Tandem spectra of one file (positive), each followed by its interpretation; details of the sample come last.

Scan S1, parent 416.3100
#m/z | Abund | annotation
70.0652 | 200 | C4H8N+
95.0853 | 70 | C7H11+
109.1011 | 69 | C8H13+
113.0708 | 172 | C5H9N2O+
115.0865 | 771 | C5H11N2O+
159.0763 | 999 | C6H11N2O3+
205.1949 | 107 | C15H25+
223.2052 | 78 | C15H27O+ (loss of C6H15N3O4)
337.2840 | 79 | C20H37N2O2+ (loss of CH5NO3)
381.2741 | 185 | C21H37N2O4+ (loss of H2O + NH3)
-> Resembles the [M+H]+ spectrum of 3-hydroxytetradecanoyl citrulline (CCCCCCCCCCCC(O)CC(=O)NC(CCCNC(N)=O)C(=O)O, m/z 402.2962); the precursor differs by +CH2. Ion C21H42N3O5+, neutral C21H41N3O5. Reads as one more CH2 (methylated form or homolog). Treat the relationship as a lead only. RT 5.0 min.

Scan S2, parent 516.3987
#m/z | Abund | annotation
100.0756 | 59 | C5H10NO+
114.0912 | 72 | C6H12NO+
188.1756 | 492 | C9H22N3O+
230.1861 | 52 | C11H24N3O2+
350.2685 | 222 | 
368.2791 | 269 | C21H38NO4+ (loss of C6H16N2O2)
386.2894 | 590 | C21H40NO5+ (loss of C6H14N2O)
480.3790 | 255 | C27H50N3O4+ (loss of 2 H2O)
498.3893 | 278 | C27H52N3O5+ (loss of H2O)
516.4000 | 999 | C27H54N3O6+ precursor
-> Ion C27H54N3O6+, likely [M+H]+ of C27H53N3O6; structure open. RT 4.3 min.

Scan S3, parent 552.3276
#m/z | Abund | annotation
70.0652 | 103 | C4H8N+
116.0706 | 999 | C5H10NO2+
134.0811 | 35 | 
339.2890 | 209 | C21H39O3+
-> Ion C26H51NO9P+, likely [M+H]+ of C26H50NO9P; structure open. Likely class: Glycerophospholipids. RT 7.5 min.

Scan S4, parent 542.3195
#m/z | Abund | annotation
86.0965 | 192 | C5H12N+
104.1069 | 999 | C5H14NO+
137.9878 | 52 | 
146.9817 | 350 | C2H5NaO4P+
337.2723 | 96 | 
483.2484 | 679 | C23H41NaO7P+ (loss of C3H9N)
-> Ion C26H50NNaO7P+, likely [M+Na]+ of C26H50NO7P; structure open. Likely class: Glycerophospholipids. RT 6.7 min.

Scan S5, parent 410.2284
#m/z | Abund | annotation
62.0603 | 144 | C2H8NO+
95.0854 | 39 | 
137.0688 | 32 | 
195.1736 | 62 | C13H23O+
238.2168 | 121 | C15H28NO+ (loss of C3H9O6P)
269.2109 | 999 | C16H29O3+ (loss of C2H8NO4P)
-> Fragments are those of a lysophosphatidylethanolamine. Mass fits LPE 13:1, C18H36NO7P, as [M+H]+. RT 5.7 min.

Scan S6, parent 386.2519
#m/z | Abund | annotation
81.0698 | 118 | C6H9+
84.0444 | 280 | C4H6NO+
95.0855 | 220 | C7H11+
102.0549 | 416 | C4H8NO2+
107.0855 | 116 | C8H11+
109.1012 | 206 | C8H13+
130.0498 | 497 | C5H8NO3+
148.0603 | 999 | C5H10NO4+
203.1793 | 352 | C15H23+ (loss of C5H13NO6)
257.2109 | 166 | C15H29O3+ (loss of C5H7NO3)
-> Ion C20H36NO6+, likely [M+H]+ of C20H35NO6; structure open. Likely class: Carboxylic acids and derivatives. RT 5.4 min.

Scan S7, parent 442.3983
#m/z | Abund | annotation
72.0808 | 66 | C4H10N+
86.0964 | 44 | C5H12N+
114.0913 | 227 | C6H12NO+
185.1647 | 116 | C10H21N2O+
199.1800 | 65 | C11H23N2O+
294.2788 | 52 | C19H36NO+ (loss of C6H16N2O2)
312.2892 | 99 | C19H38NO2+ (loss of C6H14N2O)
383.3248 | 49 | 
424.3895 | 180 | C25H50N3O2+ (loss of H2O)
442.3998 | 999 | C25H52N3O3+ precursor
-> Ion formula C25H52N3O3+; adduct and structure open. RT 4.5 min.

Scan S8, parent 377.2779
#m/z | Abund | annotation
72.0808 | 999 | C4H10N+
93.0699 | 215 | C7H9+
107.0853 | 195 | C8H11+
121.1010 | 374 | C9H13+
225.1633 | 220 | 
243.1742 | 369 | C17H23O+ (loss of C5H14N2O2)
253.1583 | 226 | 
271.1688 | 352 | 
342.2425 | 827 | C22H32NO2+ (loss of H2O + NH3)
359.2686 | 834 | C22H35N2O2+ (loss of H2O)
-> Ion C22H37N2O3+, likely [M+H]+ of C22H36N2O3; structure open. RT 4.6 min.

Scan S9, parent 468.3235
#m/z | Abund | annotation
72.0808 | 538 | C4H10N+
142.1228 | 167 | C8H16NO+
225.1961 | 200 | C13H25N2O+
327.2107 | 152 | C17H31N2O2S+ (loss of C8H15NO)
329.2579 | 291 | C21H33N2O+ (loss of C4H13NO2S)
381.2566 | 355 | C21H37N2O2S+ (loss of C4H9NO)
416.3271 | 306 | C25H42N3O2+ (loss of H4OS)
450.3143 | 322 | C25H44N3O2S+ (loss of H2O)
451.2980 | 382 | C25H43N2O3S+ (loss of NH3)
468.3247 | 999 | C25H46N3O3S+ precursor
-> Ion formula C25H46N3O3S+; adduct and structure open. RT 4.6 min.

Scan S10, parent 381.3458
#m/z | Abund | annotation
59.0493 | 8 | C3H7O+
69.0699 | 11 | C5H9+
86.0963 | 161 | C5H12N+
125.0958 | 14 | C8H13O+
159.1163 | 7 | C12H15+
161.1324 | 25 | C12H17+
201.1635 | 16 | C15H21+ (loss of C8H24N2O2)
304.2624 | 7 | C20H34NO+ (loss of C3H11NO)
322.2737 | 123 | C20H36NO2+ (loss of C3H9N)
381.3469 | 999 | C23H45N2O2+ precursor
-> Ion formula probably C23H45N2O2+. RT 4.6 min.

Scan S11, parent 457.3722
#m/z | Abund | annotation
86.0974 | 75 | 
169.1334 | 94 | C9H17N2O+
183.1487 | 53 | C10H19N2O+
200.1752 | 129 | C10H22N3O+
326.2685 | 126 | C19H36NO3+ (loss of C5H13N3O)
343.2953 | 61 | C19H39N2O3+ (loss of C5H10N2O)
397.3421 | 123 | C23H45N2O3+ (loss of CH4N2O)
414.3680 | 110 | C23H48N3O3+ (loss of HNCO)
422.3364 | 83 | C24H44N3O3+ (loss of H2O + NH3)
440.3476 | 999 | C24H46N3O4+ (loss of NH3)
-> Formula C24H48N4O4 ([M+H]+), rings plus double bonds: 3. No structure assigned. RT 4.4 min.

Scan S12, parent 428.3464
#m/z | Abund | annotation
114.0911 | 44 | C6H12NO+
118.0864 | 55 | C5H12NO2+
144.1018 | 224 | C7H14NO2+
145.1048 | 32 | 
186.1489 | 74 | C10H20NO2+
242.1749 | 98 | C13H24NO3+ (loss of C10H22N2O)
298.2372 | 972 | C17H32NO3+ (loss of C6H14N2O)
410.3376 | 62 | C23H44N3O3+ (loss of H2O)
411.3208 | 49 | C23H43N2O4+ (loss of NH3)
428.3473 | 999 | C23H46N3O4+ precursor
-> Ion formula probably C23H46N3O4+. RT 4.3 min.
Ranked candidates for C23H45N3O4 [M+H]+: CC(=O)NCCCCNCCCNC(=O)CCCCCCCCCCCCC(=O)O (in silico), p=0.18 | none of these, p=0.82

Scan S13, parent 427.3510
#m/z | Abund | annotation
60.0810 | 21 | C3H10N+
69.0699 | 13 | C5H9+
70.0652 | 14 | C4H8N+
84.0808 | 23 | C5H10N+
86.0964 | 117 | C5H12N+
100.0757 | 15 | C5H10NO+
145.1698 | 329 | C8H21N2+
171.1490 | 27 | C9H19N2O+
350.2688 | 57 | C21H36NO3+ (loss of C3H11NO)
427.3523 | 999 | C24H47N2O4+ precursor
-> Ion formula probably C24H47N2O4+. RT 4.6 min.

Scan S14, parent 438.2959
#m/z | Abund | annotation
71.0857 | 35 | 
126.0315 | 48 | C2H9NO3P+
137.0683 | 35 | 
164.0469 | 101 | C5H11NO3P+
165.0309 | 115 | C5H10O4P+
182.0576 | 999 | C5H13NO4P+
313.2734 | 378 | C19H37O3+ (loss of C2H8NO3P)
-> Ion formula C21H45NO6P+; adduct and structure open. RT 6.9 min.

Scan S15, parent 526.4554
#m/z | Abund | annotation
114.0913 | 982 | C6H12NO+
185.1646 | 68 | C10H21N2O+
202.1912 | 134 | C10H24N3O+
360.3252 | 51 | 
459.3933 | 115 | C29H51N2O2+ (loss of CH9NO2)
477.4046 | 131 | C29H53N2O3+ (loss of CH7NO)
490.4359 | 676 | C30H56N3O2+ (loss of 2 H2O)
495.4155 | 121 | C29H55N2O4+ (loss of CH5N)
508.4467 | 999 | C30H58N3O3+ (loss of H2O)
526.4573 | 357 | C30H60N3O4+ precursor
-> Ion C30H60N3O4+, likely [M+H]+ of C30H59N3O4; structure open. Likely class: Fatty Acyls. RT 4.8 min.

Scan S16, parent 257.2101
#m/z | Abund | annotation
81.0698 | 772 | C6H9+ (loss of C9H20O3)
95.0856 | 752 | C7H11+ (loss of C8H18O3)
97.1011 | 235 | C7H13+ (loss of C8H16O3)
107.0855 | 463 | C8H11+ (loss of C7H18O3)
109.1012 | 999 | C8H13+ (loss of C7H16O3)
113.0709 | 357 | 
121.1013 | 308 | C9H13+ (loss of C6H16O3)
147.1164 | 372 | 
163.1482 | 360 | C12H19+ (loss of C3H10O3)
203.1791 | 712 | C15H23+ (loss of 3 H2O)
-> Ion formula C15H29O3+; adduct and structure open. RT 6.5 min.

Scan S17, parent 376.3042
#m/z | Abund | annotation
72.0444 | 242 | C3H6NO+
74.0601 | 75 | C3H8NO+
76.0393 | 134 | C2H6NO2+
88.0390 | 145 | C3H6NO2+
118.0498 | 999 | C4H8NO3+
282.2796 | 84 | C18H36NO+ (loss of C2H6O4)
310.2744 | 84 | C19H36NO2+ (loss of CH6O3)
312.2897 | 91 | C19H38NO2+ (loss of CH2O2 + H2O)
340.2843 | 125 | C20H38NO3+ (loss of 2 H2O)
376.3067 | 79 | C20H42NO5+ precursor
-> Ion formula C20H42NO5+; adduct and structure open. Likely class: Carboxylic acids and derivatives. RT 6.3 min.

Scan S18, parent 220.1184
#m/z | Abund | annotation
59.0607 | 96 | C2H7N2+ (loss of C8H7N3O)
81.0446 | 84 | C4H5N2+ (loss of C6H9N3O)
106.0400 | 123 | C5H4N3+ (loss of C5H10N2O)
136.0867 | 114 | C7H10N3+ (loss of C3H4N2O)
137.0823 | 448 | C6H9N4+ (loss of C4H5NO)
138.0663 | 85 | C6H8N3O+ (loss of C4H6N2)
161.0824 | 198 | C8H9N4+ (loss of C2H5NO)
178.1089 | 519 | C8H12N5+ (loss of C2H2O)
179.0925 | 999 | C8H11N4O+ (loss of C2H3N)
220.1202 | 427 | C10H14N5O+ precursor
-> Ion formula C10H14N5O+; adduct and structure open. RT 8.8 min.

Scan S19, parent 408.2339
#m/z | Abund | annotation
152.0318 | 107 | C5H7NNaO3+
170.0426 | 203 | C5H9NNaO4+
213.1204 | 19 | 
246.2379 | 11 | 
260.1974 | 48 | C15H27NNaO+ (loss of C5H8O5)
261.1830 | 27 | C15H26NaO2+ (loss of C5H9NO4)
279.1924 | 181 | C15H28NaO3+ (loss of C5H7NO3)
309.0867 | 12 | 
390.2264 | 88 | 
408.2352 | 999 | C20H35NNaO6+ precursor
-> Ion C20H35NNaO6+, likely [M+Na]+ of C20H35NO6; structure open. Likely class: Carboxylic acids and derivatives. RT 5.4 min.

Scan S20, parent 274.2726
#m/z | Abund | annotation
74.0599 | 20 | C3H8NO+
83.0854 | 15 | C6H11+ (loss of C10H25NO2)
88.0756 | 42 | C4H10NO+ (loss of C12H26O)
90.0549 | 58 | C3H8NO2+ (loss of C13H28)
106.0861 | 33 | C4H12NO2+ (loss of C12H24)
161.0298 | 12 | 
226.2169 | 13 | C14H28NO+ (loss of C2H8O)
244.2269 | 102 | C14H30NO2+ (loss of C2H6)
256.2631 | 43 | C16H34NO+ (loss of H2O)
274.2734 | 999 | C16H36NO2+ precursor
-> Ion C16H36NO2+, likely [M+H]+ of C16H35NO2; structure open. Likely class: Organonitrogen compounds. RT 5.3 min.
Ranked candidates: Lauryldiethanolamine, CCCCCCCCCCCCN(CCO)CCO as [M+H]+, p=0.30 | Palmitic acid, CCCCCCCCCCCCCCCC(=O)O as [M+NH4]+, p=0.08 | none of these, p=0.62

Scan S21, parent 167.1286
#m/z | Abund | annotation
109.0761 | 119 | C6H9N2+ (loss of C2H6N2)
111.0918 | 67 | C6H11N2+ (loss of C2H4N2)
113.0709 | 150 | 
113.9636 | 79 | 
115.0866 | 86 | 
124.0869 | 211 | C6H10N3+ (loss of C2H5N)
125.0822 | 999 | C5H9N4+ (loss of C3H6)
126.1029 | 69 | C6H12N3+ (loss of C2H3N)
150.1025 | 158 | C8H12N3+ (loss of NH3)
167.1290 | 307 | C8H15N4+ precursor
-> Ion formula C8H15N4+; adduct and structure open. RT 8.5 min.

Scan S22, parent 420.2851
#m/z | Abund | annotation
164.0472 | 104 | C5H11NO3P+
165.0312 | 113 | C5H10O4P+
171.1378 | 31 | 
182.0576 | 999 | C5H13NO4P+
-> Ion formula C21H43NO5P+; adduct and structure open. This ion alone may not settle the call. RT 6.9 min.

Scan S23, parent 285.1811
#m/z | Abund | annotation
57.0702 | 228 | C4H9+
69.0701 | 116 | C5H9+
71.0855 | 285 | C5H11+
85.1011 | 147 | C6H13+
95.0854 | 179 | C7H11+ (loss of C10H15NaO2)
109.1012 | 110 | C8H13+ (loss of C9H13NaO2)
221.0426 | 190 | 
221.9959 | 171 | 
233.8997 | 156 | 
285.1824 | 999 | C17H26NaO2+ precursor
-> Ion formula C17H26NaO2+; adduct and structure open. This ion alone may not settle the call. RT 6.8 min.

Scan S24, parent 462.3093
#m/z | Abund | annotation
69.0700 | 174 | 
198.1276 | 358 | C14H16N+
210.1272 | 129 | C15H16N+
266.1901 | 454 | C19H24N+ (loss of C10H16N2O2)
270.1233 | 359 | C15H16N3O2+ (loss of C14H24)
278.1895 | 155 | C20H24N+ (loss of C9H16N2O2)
279.1978 | 158 | C20H25N+•
334.2521 | 270 | C24H32N+ (loss of C5H8N2O2)
338.1856 | 999 | C20H24N3O2+ (loss of C9H16)
406.2485 | 713 | C25H32N3O2+ (loss of C4H8)
-> Level 3: C29H39N3O2 | [M+H]+ | echinulin or isomer | CC(C)(C=C)c1[nH]c2c(CC=C(C)C)cc(CC=C(C)C)cc2c1CC1NC(=O)C(C)NC1=O. RT 7.4 min.

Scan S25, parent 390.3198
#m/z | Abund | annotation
58.0654 | 53 | C3H8N+
86.0600 | 340 | C4H8NO+
88.0758 | 90 | C4H10NO+
90.0550 | 80 | C3H8NO2+
102.0548 | 77 | C4H8NO2+
132.0654 | 999 | C5H10NO3+
326.3044 | 90 | C20H40NO2+ (loss of CH2O2 + H2O)
344.3157 | 47 | C20H42NO3+ (loss of CH2O2)
354.2987 | 53 | 
372.3088 | 49 | 
-> Ion C21H44NO5+, likely [M+H]+ of C21H43NO5; structure open. RT 6.3 min.
Ranked candidates for C21H43NO5 [M+H]+: CCCCCCCCCCCCCCC(O)C(O)C(CO)NC(C)C(=O)O (in silico), p=0.18 | none of these, p=0.82

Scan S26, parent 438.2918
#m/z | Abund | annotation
137.0688 | 132 | C5H10N2NaO+
152.0794 | 124 | C5H11N3NaO+
158.1534 | 33 | 
194.1151 | 37 | 
198.0848 | 263 | C6H13N3NaO3+
255.9922 | 31 | 
266.1717 | 35 | 
377.2704 | 34 | 
421.2665 | 991 | C21H38N2NaO5+ (loss of NH3)
438.2939 | 999 | C21H41N3NaO5+ precursor
-> Ion C21H41N3NaO5+, likely [M+Na]+ of C21H41N3O5; structure open. Likely class: Carboxylic acids and derivatives. RT 5.0 min.
Ranked candidates for C21H41N3O5 [M+Na]+: CCCCCCCCCCCCC(O)CC(=O)NC(CCCNC(N)=O)C(=O)O (in silico), p=0.19 | none of these, p=0.81

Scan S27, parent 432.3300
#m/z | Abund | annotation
70.0652 | 443 | C4H8N+
95.0856 | 36 | 
116.0706 | 310 | C5H10NO2+
162.1124 | 215 | C7H16NO3+
172.0967 | 73 | C8H14NO3+
208.1177 | 999 | C8H18NO5+
299.2576 | 151 | C18H35O3+ (loss of C5H11NO3)
340.2836 | 51 | C20H38NO3+ (loss of C3H8O3)
432.3306 | 115 | C23H46NO6+ precursor
-> Ion formula probably C23H46NO6+. RT 6.6 min.

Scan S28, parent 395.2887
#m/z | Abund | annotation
70.0652 | 999 | C4H8N+
81.0700 | 49 | C6H9+
87.0916 | 513 | C4H11N2+
88.0756 | 135 | C4H10NO+
245.1897 | 109 | C17H25O+ (loss of C5H14N2O3)
273.1839 | 78 | 
330.2422 | 328 | C21H32NO2+ (loss of CH7NO2)
359.2685 | 306 | C22H35N2O2+ (loss of 2 H2O)
360.2533 | 88 | C22H34NO3+ (loss of H2O + NH3)
377.2783 | 148 | C22H37N2O3+ (loss of H2O)
-> Ion C22H39N2O4+, likely [M+H]+ of C22H38N2O4; structure open. RT 4.8 min.

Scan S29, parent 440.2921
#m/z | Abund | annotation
70.0651 | 36 | C4H8N+
84.0807 | 33 | C5H10N+
112.0757 | 36 | C6H10NO+
114.0912 | 169 | C6H12NO+
197.1646 | 238 | C11H21N2O+
199.1803 | 39 | C11H23N2O+
381.2557 | 46 | C21H37N2O2S+ (loss of C2H5NO)
388.2951 | 60 | C23H38N3O2+ (loss of H4OS)
422.2829 | 274 | C23H40N3O2S+ (loss of H2O)
440.2935 | 999 | C23H42N3O3S+ precursor
-> Ion formula C23H42N3O3S+; adduct and structure open. RT 4.3 min.

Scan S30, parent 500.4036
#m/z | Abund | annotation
84.0809 | 62 | C5H10N+
114.0912 | 85 | C6H12NO+
199.1803 | 25 | C11H23N2O+
216.2065 | 35 | C11H26N3O+
352.2842 | 386 | C21H38NO3+ (loss of C6H16N2O2)
370.2945 | 518 | C21H40NO4+ (loss of C6H14N2O)
465.3722 | 26 | 
482.3954 | 351 | C27H52N3O4+ (loss of H2O)
483.3697 | 32 | 
500.4052 | 999 | C27H54N3O5+ precursor
-> Ion formula probably C27H54N3O5+. RT 4.3 min.

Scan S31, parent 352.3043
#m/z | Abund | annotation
57.0702 | 166 | C4H9+
71.0855 | 137 | C5H11+
85.1012 | 194 | C6H13+
89.0596 | 999 | 
107.0703 | 110 | C4H11O3+
133.0859 | 608 | 
151.0963 | 90 | C6H15O4+
195.1227 | 399 | C8H19O5+ (loss of C10H23N)
258.9693 | 83 | 
288.9784 | 232 | 
-> Ion C18H42NO5+, likely [M+NH4]+ of C18H38O5; structure open. Likely class: Organooxygen compounds. RT 7.3 min.
Ranked candidates for C18H38O5 [M+NH4]+: 2-[2-[2-(2-decoxyethoxy)ethoxy]ethoxy]ethanol, CCCCCCCCCCOCCOCCOCCOCCO, p=0.37 | 2-[2-[2-[2-(8-methylnonoxy)ethoxy]ethoxy]ethoxy]ethanol, CC(C)CCCCCCCOCCOCCOCCOCCO, p=0.05 | none of these, p=0.58

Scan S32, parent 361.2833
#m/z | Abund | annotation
72.0808 | 867 | C4H10N+
81.0698 | 211 | C6H9+
151.0750 | 172 | C9H11O2+
175.0756 | 200 | C11H11O2+ (loss of C11H26N2)
245.1894 | 297 | C17H25O+ (loss of C5H12N2O)
255.1750 | 170 | 
273.1849 | 258 | C18H25O2+ (loss of C4H12N2)
290.2119 | 179 | C18H28NO2+ (loss of C4H9N)
344.2578 | 999 | C22H34NO2+ (loss of NH3)
361.2843 | 323 | C22H37N2O2+ precursor
-> Ion formula C22H37N2O2+; adduct and structure open. RT 4.9 min.

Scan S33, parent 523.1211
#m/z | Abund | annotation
133.0283 | 134 | C8H5O2+
137.0596 | 126 | C8H9O2+
177.0191 | 186 | C9H5O4+
315.0853 | 820 | C17H15O6+
329.0651 | 247 | C17H13O7+ (loss of C10H10O4)
331.0810 | 170 | C17H15O7+ (loss of C10H8O4)
417.0964 | 168 | C24H17O7+ (loss of C3H6O4)
462.0930 | 387 | C25H18O9+•
477.1213 | 285 | 
523.1229 | 999 | C27H23O11+ precursor
-> Ion C27H23O11+, likely [M+H]+ of C27H22O11; structure open. RT 5.1 min.

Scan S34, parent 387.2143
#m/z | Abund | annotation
62.9054 | 50 | 
93.0698 | 67 | C7H9+
113.0708 | 89 | 
119.0853 | 86 | C9H11+
128.1711 | 57 | 
145.1021 | 75 | C11H13+
159.1172 | 53 | C12H15+
197.0805 | 999 | C10H13O4+ (loss of C13H18O)
235.0963 | 111 | C13H15O4+ (loss of C10H16O)
237.1114 | 59 | C13H17O4+ (loss of C10H14O)
-> Ion formula C23H31O5+; adduct and structure open. RT 7.4 min.

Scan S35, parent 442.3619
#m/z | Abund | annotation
72.0807 | 54 | C4H10N+
84.0806 | 11 | C5H10N+
114.0913 | 111 | C6H12NO+
131.1180 | 11 | C6H15N2O+
185.1654 | 108 | C10H21N2O+
294.2418 | 11 | C18H32NO2+ (loss of C6H16N2O2)
312.2516 | 111 | 
353.0951 | 15 | 
383.3255 | 39 | C22H43N2O3+ (loss of C2H5NO)
442.3629 | 999 | C24H48N3O4+ precursor
-> Ion C24H48N3O4+, likely [M+H]+ of C24H47N3O4; structure open. RT 4.4 min.
Ranked candidates for C24H47N3O4 [M+H]+: CC(=O)NCCCCNCCCCNC(=O)CCCCCCCCCCCCC(=O)O (in silico), p=0.15 | none of these, p=0.85

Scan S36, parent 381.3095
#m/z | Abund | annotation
69.0698 | 90 | C5H9+
72.0808 | 522 | C4H10N+
151.0754 | 117 | C9H11O2+
163.0750 | 125 | C10H11O2+
247.2046 | 102 | C17H27O+ (loss of C5H14N2O2)
257.1898 | 89 | 
275.2000 | 289 | 
292.2264 | 478 | C18H30NO2+ (loss of C4H11NO)
346.2734 | 999 | C22H36NO2+ (loss of H2O + NH3)
363.2998 | 910 | C22H39N2O2+ (loss of H2O)
-> Ion formula C22H41N2O3+; adduct and structure open. RT 5.1 min.

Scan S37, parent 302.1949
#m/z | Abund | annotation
57.0702 | 77 | C4H9+
71.0856 | 146 | C5H11+
81.0699 | 68 | C6H9+
84.0444 | 296 | C4H6NO+
85.1011 | 81 | C6H13+
95.0855 | 80 | C7H11+
102.0549 | 302 | C4H8NO2+
130.0499 | 974 | C5H8NO3+ (loss of C10H20O2)
148.0603 | 999 | C5H10NO4+ (loss of C10H18O)
155.1429 | 84 | C10H19O+ (loss of C5H9NO4)
-> Glu-C10:0, C15H27NO5, [M+H]+, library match (level 2). SMILES CCCCCCCCCC(=O)NC(CCC(=O)O)C(=O)O. RT 5.4 min.

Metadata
Species: Elephas maximus
Instrument: Q Exactive
Preparation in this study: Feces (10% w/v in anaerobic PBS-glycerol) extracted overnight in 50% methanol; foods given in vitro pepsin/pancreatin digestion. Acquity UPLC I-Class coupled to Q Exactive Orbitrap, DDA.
Material: feces
Extract: 50% methanol
Method: LC-MS/MS, Q Exactive, DDA
Title: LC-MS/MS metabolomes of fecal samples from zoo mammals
Keywords: Feces
Repository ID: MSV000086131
